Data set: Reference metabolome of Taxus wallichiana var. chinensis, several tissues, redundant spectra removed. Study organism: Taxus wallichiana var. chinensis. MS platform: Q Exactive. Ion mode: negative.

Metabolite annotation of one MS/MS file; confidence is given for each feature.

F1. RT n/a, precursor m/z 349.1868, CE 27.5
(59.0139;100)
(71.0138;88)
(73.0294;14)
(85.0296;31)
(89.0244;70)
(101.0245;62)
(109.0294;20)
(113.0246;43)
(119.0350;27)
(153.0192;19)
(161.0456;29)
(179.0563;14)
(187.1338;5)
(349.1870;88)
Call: Peaks explained: 89.0244 C3H5O3-, 71.0138 C3H3O2-, 59.0139 C2H3O2-. Composition C16H29O8-; not identified further.

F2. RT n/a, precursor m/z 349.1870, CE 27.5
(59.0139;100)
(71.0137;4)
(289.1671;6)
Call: Ion C16H29O8-, likely [M-H]- of C16H30O8; structure open.

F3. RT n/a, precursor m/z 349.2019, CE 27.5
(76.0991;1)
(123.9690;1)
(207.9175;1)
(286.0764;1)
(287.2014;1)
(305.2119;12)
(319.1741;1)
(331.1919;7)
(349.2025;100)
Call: Ion C20H29O5-, likely [M-H]- of C20H30O5; structure open.
Chance of each structure for C20H30O5 [M-H]-: CCC=CCC1C(=O)C=CC1(CCCCCCCC(=O)O)OC(C)=O: 20% | CC(O)CCCCCCCCCC1Cc2cc(O)cc(O)c2C(=O)O1: 7% | C=C1CCC2C(C)(CO)C(O)CCC2(C)C1CCC1=C(O)COC1=O: 6% | not listed: 67%

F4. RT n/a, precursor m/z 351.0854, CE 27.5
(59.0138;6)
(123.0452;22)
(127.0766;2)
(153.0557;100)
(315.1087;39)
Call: Assigned ions: 315.1087 C14H19O8-, 153.0557 C8H9O3-, 123.0452 C7H7O2-, 59.0138 C2H3O2-. Ion C14H20ClO8-, likely [M+Cl]- of C14H20O8; structure open.
Chance of each structure for C14H20O8 [M+Cl]-: 2-Hydroxy-4-(2-hydroxyethyl)phenyl-beta-D-glucopyranoside, OCCc1ccc(OC2OC(CO)C(O)C(O)C2O)c(O)c1: 19% | Cimidahurinine, OCCc1ccc(O)c(OC2OC(CO)C(O)C(O)C2O)c1: 6% | Hydroxytyrosol 1-O-glucoside, OCC1OC(OCCc2ccc(O)c(O)c2)C(O)C(O)C1O: 6% | OCCc1ccc(OC2C(O)OC(CO)C(O)C2O)c(O)c1: 3% | Grevilloside G, OCCc1cc(O)cc(OC2OC(CO)C(O)C(O)C2O)c1: 3% | not listed: 63%

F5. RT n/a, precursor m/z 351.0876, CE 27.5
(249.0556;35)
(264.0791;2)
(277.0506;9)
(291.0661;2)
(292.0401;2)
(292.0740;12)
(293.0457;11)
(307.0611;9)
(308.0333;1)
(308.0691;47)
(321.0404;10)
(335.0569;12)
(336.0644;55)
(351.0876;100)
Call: Composition C20H15O6-; not identified further.

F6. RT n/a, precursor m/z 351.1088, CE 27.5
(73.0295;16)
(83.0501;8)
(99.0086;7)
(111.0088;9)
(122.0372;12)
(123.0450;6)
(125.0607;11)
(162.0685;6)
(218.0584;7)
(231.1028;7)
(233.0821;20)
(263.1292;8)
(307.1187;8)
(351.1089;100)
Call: Peaks explained: 233.0821 C13H13O4-, 73.0295 C3H5O2-. Ion C17H19O8-, likely [M-H]- of C17H20O8; structure open.

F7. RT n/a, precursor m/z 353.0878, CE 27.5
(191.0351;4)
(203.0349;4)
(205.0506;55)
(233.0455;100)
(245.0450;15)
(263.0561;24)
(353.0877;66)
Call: Peaks explained: 263.0561 C13H11O6-, 245.0450 C13H9O5-, 233.0455 C12H9O5-, 205.0506 C11H9O4-, 191.0351 C10H7O4-. Ion C16H17O9-, likely [M-H]- of C16H18O9; structure open. Likely class: Organooxygen compounds.
Chance of each structure for C16H18O9 [M-H]-: Biflorin, Cc1cc(=O)c2c(O)c(C3OC(CO)C(O)C(O)C3O)c(O)cc2o1: 46% | Isobiflorin, Cc1cc(=O)c2c(O)cc(O)c(C3OC(CO)C(O)C(O)C3O)c2o1: 19% | not listed: 35%

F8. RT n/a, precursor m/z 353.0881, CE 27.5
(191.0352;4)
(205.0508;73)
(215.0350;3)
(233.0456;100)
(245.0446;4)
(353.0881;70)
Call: Ion C16H17O9-, likely [M-H]- of C16H18O9; structure open.
Chance of each structure for C16H18O9 [M-H]-: Biflorin, Cc1cc(=O)c2c(O)c(C3OC(CO)C(O)C(O)C3O)c(O)cc2o1: 46% | Isobiflorin, Cc1cc(=O)c2c(O)cc(O)c(C3OC(CO)C(O)C(O)C3O)c2o1: 19% | not listed: 35%

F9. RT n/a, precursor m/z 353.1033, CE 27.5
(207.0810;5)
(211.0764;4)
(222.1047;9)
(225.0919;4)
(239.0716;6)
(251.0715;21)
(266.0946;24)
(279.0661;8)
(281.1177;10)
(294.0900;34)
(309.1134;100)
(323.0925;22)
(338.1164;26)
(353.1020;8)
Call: Composition C20H17O6-; not identified further.

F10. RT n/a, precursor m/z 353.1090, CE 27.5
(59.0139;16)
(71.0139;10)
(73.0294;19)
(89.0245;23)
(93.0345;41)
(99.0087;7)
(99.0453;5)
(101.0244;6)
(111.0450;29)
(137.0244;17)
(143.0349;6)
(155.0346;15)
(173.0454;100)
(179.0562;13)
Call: Ion C13H21O11-, likely [M-H]- of C13H22O11; structure open. Likely class: Organooxygen compounds.
Chance of each structure for C13H22O11 [M-H]-: O=C(O)C1(O)CC(O)C(OC2OC(CO)C(O)C(O)C2O)C(O)C1 (in silico): 8% | O=C(O)C1(OC2OC(CO)C(O)C(O)C2O)CC(O)C(O)C(O)C1 (in silico): 5% | O=C(O)C1(O)CC(O)C(O)C(OC2OC(CO)C(O)C(O)C2O)C1 (in silico): 3% | not listed: 84%

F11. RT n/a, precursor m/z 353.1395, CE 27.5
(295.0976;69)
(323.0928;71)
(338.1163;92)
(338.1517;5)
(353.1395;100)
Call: Ion C21H21O5-, likely [M-H]- of C21H22O5; structure open.
Chance of each structure for C21H22O5 [M-H]-: Gancaonin I, COc1cc2oc(-c3ccc(O)cc3O)cc2c(OC)c1CC=C(C)C: 37% | not listed: 63%

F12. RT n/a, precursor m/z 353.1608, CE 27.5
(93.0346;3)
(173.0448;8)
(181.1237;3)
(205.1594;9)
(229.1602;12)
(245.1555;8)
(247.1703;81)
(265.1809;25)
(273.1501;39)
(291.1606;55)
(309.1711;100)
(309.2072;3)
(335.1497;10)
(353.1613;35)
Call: Ion C18H25O7-, likely [M-H]- of C18H26O7; structure open.

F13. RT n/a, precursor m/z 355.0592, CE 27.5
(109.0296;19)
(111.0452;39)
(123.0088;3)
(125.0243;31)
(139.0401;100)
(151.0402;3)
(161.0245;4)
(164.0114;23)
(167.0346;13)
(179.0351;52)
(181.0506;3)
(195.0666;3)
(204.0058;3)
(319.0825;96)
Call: Fragments: 319.0825 C16H15O7-, 179.0351 C9H7O4-, 139.0401 C7H7O3-, 111.0452 C6H7O2-. Ion C16H16ClO7-, likely [M+Cl]- of C16H16O7; structure open.
Chance of each structure for C16H16O7 [M+Cl]-: 4'-Methyl-epigallocatechin, COc1c(O)cc(C2Oc3cc(O)cc(O)c3CC2O)cc1O: 18% | COc1cc(CC(O)=Cc2c(O)cc(O)cc2O)cc(O)c1O: 8% | COc1cc(O)c2c(c1)OC(c1cc(O)c(O)c(O)c1)C(O)C2 (in silico): 5% | not listed: 69%

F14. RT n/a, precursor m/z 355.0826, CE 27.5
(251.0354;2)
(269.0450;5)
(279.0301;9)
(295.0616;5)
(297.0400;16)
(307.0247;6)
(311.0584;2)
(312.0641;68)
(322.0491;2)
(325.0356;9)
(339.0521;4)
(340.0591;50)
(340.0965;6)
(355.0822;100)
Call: Fragments: 325.0356 C17H9O7-, 297.0400 C16H9O6-. Ion C19H15O7-, likely [M-H]- of C19H16O7; structure open.

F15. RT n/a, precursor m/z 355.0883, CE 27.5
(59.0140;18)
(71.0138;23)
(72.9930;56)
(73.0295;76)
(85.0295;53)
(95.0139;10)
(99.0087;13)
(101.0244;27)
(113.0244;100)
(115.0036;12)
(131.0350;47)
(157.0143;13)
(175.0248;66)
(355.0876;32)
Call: Fragments: 175.0248 C6H7O6-, 131.0350 C5H7O4-, 113.0244 C5H5O3-, 85.0295 C4H5O2-, 73.0295 C3H5O2-, 72.9930 C2HO3-. Ion C12H19O12-, likely [M-H]- of C12H20O12; structure open.

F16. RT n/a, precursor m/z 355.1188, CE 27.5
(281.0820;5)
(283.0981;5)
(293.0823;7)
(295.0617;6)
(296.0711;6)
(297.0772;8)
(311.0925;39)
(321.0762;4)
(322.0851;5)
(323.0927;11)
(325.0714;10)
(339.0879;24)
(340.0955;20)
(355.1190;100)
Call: Composition C20H19O6-; not identified further.

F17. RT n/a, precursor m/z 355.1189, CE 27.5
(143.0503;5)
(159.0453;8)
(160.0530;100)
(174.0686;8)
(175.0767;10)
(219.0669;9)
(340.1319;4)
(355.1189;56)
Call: Ion C20H19O6-, likely [M-H]- of C20H20O6; structure open.
Chance of each structure for C20H20O6 [M-H]-: Acutissimalignan b, COc1cc(C=C2C(=O)OCC2Cc2ccc(O)c(OC)c2)ccc1O: 28% | Pluviatolide, COc1cc(CC2C(=O)OCC2Cc2ccc3c(c2)OCO3)ccc1O: 4% | not listed: 68%

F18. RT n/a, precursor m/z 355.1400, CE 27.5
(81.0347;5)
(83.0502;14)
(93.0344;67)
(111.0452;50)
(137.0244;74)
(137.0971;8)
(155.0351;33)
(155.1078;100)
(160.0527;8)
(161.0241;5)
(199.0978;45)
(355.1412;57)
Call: Peaks explained: 155.1078 C9H15O2-, 137.0244 C7H5O3-, 93.0344 C6H5O-. Composition C17H23O8-; not identified further.

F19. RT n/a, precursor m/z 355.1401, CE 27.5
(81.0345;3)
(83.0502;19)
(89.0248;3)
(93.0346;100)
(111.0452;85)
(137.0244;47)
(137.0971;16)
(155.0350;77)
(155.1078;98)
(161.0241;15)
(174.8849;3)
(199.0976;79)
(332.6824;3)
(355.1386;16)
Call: Composition C17H23O8-; not identified further.

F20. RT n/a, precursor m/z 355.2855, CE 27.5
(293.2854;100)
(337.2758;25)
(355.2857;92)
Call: Fragment formulas: 337.2758 C21H37O3-, 293.2854 C20H37O-. Ion C21H39O4-, likely [M-H]- of C21H40O4; structure open. Likely class: Fatty Acyls.
Chance of each structure for C21H40O4 [M-H]-: Japanic acid, O=C(O)CCCCCCCCCCCCCCCCCCCC(=O)O: 47% | not listed: 53%

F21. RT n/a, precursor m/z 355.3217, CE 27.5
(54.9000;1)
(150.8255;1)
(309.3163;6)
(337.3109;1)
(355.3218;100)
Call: Composition C22H43O3-; not identified further.

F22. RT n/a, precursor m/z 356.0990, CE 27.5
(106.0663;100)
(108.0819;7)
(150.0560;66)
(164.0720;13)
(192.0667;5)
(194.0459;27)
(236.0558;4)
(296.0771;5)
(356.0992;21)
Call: Fragments: 194.0459 C9H8NO4-, 150.0560 C8H8NO2-, 106.0663 C7H8N-. Ion C15H18NO9-, likely [M-H]- of C15H19NO9; structure open. Likely class: Pyridines and derivatives.

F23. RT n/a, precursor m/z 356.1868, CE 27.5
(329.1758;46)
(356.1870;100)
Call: Composition C21H26NO4-; not identified further.
Chance of each structure for C21H27NO4 [M-H]-: CC12Cc3cnoc3C=C1CCC1C2CCC2(C)C1CCC2(O)C(=O)O (in silico): 7% | CC12Cc3cnoc3C=C1CCC1C2C(O)CC2(C)C(C(=O)O)CCC12: 5% | not listed: 88%

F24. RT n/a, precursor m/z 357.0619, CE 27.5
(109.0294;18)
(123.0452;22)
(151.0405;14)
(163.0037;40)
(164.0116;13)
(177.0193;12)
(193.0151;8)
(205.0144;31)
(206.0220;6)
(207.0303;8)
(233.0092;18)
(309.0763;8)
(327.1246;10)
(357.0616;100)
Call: Ion C18H13O8-, likely [M-H]- of C18H14O8; structure open.
Chance of each structure for C18H14O8 [M-H]-: O=c1oc2cc(O)c3c(c2cc1O)OC(c1ccc(O)c(O)c1)C(O)C3: 34% | not listed: 66%

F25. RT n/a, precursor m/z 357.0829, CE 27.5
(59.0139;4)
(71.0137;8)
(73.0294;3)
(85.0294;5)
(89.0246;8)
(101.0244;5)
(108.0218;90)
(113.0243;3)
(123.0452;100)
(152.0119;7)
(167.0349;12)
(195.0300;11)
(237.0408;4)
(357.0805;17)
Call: Peaks explained: 195.0300 C9H7O5-, 167.0349 C8H7O4-, 123.0452 C7H7O2-, 101.0244 C4H5O3-, 89.0246 C3H5O3-, 71.0137 C3H3O2-. Ion C15H17O10-, likely [M-H]- of C15H18O10; structure open.

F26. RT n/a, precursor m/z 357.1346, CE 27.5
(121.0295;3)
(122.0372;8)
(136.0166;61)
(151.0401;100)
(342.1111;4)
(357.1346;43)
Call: Fragment formulas: 151.0401 C8H7O3-, 121.0295 C7H5O2-. Putatively pinoresinol (C20H22O6, [M-H]-): COc1cc(C2OCC3C(c4ccc(O)c(OC)c4)OCC23)ccc1O Isomers are not excluded.

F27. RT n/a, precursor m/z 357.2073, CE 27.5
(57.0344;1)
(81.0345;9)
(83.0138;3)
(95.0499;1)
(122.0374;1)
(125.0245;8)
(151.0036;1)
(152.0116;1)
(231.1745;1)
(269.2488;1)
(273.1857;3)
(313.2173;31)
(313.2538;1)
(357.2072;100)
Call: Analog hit: 9-phenyl-1-(2,4,6-trihydroxyphenyl)nonan-1-one | O=C(CCCCCCCCc1ccccc1)c1c(O)cc(O)cc1O | [M-H]- | delta +16.0313 | +CH4. (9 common, 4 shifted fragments) That gives C22H30O4 ([M-H]-).

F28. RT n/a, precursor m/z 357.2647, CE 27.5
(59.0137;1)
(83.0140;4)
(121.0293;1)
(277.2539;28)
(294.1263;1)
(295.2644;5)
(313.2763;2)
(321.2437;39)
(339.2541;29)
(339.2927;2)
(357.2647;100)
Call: Ion C20H37O5-, likely [M-H]- of C20H38O5; structure open.
Chance of each structure for C20H38O5 [M-H]-: O=C(O)CCCCCCCCCCC(O)CCCCCCCC(=O)O (in silico): 16% | 10-hydroxyicosanedioic acid, O=C(O)CCCCCCCCCC(O)CCCCCCCCC(=O)O: 14% | 7-hydroxyicosanedioic acid, O=C(O)CCCCCCCCCCCCC(O)CCCCCC(=O)O: 6% | not listed: 64%

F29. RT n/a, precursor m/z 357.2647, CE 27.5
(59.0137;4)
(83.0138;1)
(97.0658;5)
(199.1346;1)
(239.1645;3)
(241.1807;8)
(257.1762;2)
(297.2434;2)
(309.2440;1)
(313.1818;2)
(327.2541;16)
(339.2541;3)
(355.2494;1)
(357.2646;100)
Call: Composition C20H37O5-; not identified further.

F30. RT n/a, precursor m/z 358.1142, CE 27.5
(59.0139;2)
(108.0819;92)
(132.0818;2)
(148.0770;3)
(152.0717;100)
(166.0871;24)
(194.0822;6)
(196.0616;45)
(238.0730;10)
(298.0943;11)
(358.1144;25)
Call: Fragment formulas: 298.0943 C13H16NO7-, 238.0730 C11H12NO5-, 196.0616 C9H10NO4-, 166.0871 C9H12NO2-, 152.0717 C8H10NO2-, 108.0819 C7H10N-. Composition C15H20NO9-; not identified further.
